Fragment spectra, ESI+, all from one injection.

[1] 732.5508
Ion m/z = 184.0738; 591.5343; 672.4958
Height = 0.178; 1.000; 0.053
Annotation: Composition C40H79NO8P+; not identified further. Class: Glycerophospholipids. RT 421 s.
Fragment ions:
- 672.4958 = C37H71NO7P+
- 591.5343 = C38H71O4+
- 184.0738 = C5H15NO4P+

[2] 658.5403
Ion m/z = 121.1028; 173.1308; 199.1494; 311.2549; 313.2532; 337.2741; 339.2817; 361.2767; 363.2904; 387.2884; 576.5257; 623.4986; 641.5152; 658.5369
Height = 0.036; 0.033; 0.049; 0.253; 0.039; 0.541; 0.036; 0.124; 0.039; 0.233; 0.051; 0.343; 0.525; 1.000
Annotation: Composition C41H72NO5+; not identified further. Class: Glycerolipids. RT 423 s.
Fragment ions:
- 658.5369 = precursor
- 641.5152 = C41H69O5+
- 387.2884 = C25H39O3+
- 363.2904 = C23H39O3+
- 361.2767 = C26H35N+•
- 337.2741 = C21H37O3+
- 313.2532 = C22H33O+
- 199.1494 = C15H19+

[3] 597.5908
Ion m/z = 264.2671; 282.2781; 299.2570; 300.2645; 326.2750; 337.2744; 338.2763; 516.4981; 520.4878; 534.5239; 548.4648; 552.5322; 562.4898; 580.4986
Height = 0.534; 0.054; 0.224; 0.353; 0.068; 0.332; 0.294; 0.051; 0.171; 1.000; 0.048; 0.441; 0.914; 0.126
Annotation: [M+NH4]+ of Cer 37:1;O2, C37H73NO3. RT 426 s.
Fragment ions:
- 552.5322 = C35H70NO3+
- 534.5239 = C35H68NO2+
- 299.2570 = C18H35O3+
- 282.2781 = C18H36NO+
- 264.2671 = C18H34N+

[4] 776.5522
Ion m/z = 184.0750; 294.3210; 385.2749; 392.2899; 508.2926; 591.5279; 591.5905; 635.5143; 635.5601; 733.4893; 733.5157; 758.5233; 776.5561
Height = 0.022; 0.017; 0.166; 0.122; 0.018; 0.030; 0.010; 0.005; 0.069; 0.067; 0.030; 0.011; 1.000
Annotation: Composition C45H79NO7P+; not identified further. Class: Glycerophospholipids. RT 426 s.
Fragment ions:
- 776.5561 = precursor
- 733.5157 = C43H74O7P+
- 591.5905 = C43H75+
- 508.2926 = C28H45O6P+•
- 392.2899 = C20H43NO4P+
- 385.2749 = C25H37O3+
- 184.0750 = C12H10NO+

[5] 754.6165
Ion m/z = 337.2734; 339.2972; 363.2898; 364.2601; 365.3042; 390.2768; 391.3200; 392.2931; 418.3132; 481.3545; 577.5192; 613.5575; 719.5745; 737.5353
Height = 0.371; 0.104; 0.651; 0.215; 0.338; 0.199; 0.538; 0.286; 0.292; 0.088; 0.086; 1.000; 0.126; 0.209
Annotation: No annotation. RT 436 s.

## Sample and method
Sample origin: Homo sapiens
Method: positive ion mode
Treatment: vehicle control (untreated)
Material: white adipose tissue
Data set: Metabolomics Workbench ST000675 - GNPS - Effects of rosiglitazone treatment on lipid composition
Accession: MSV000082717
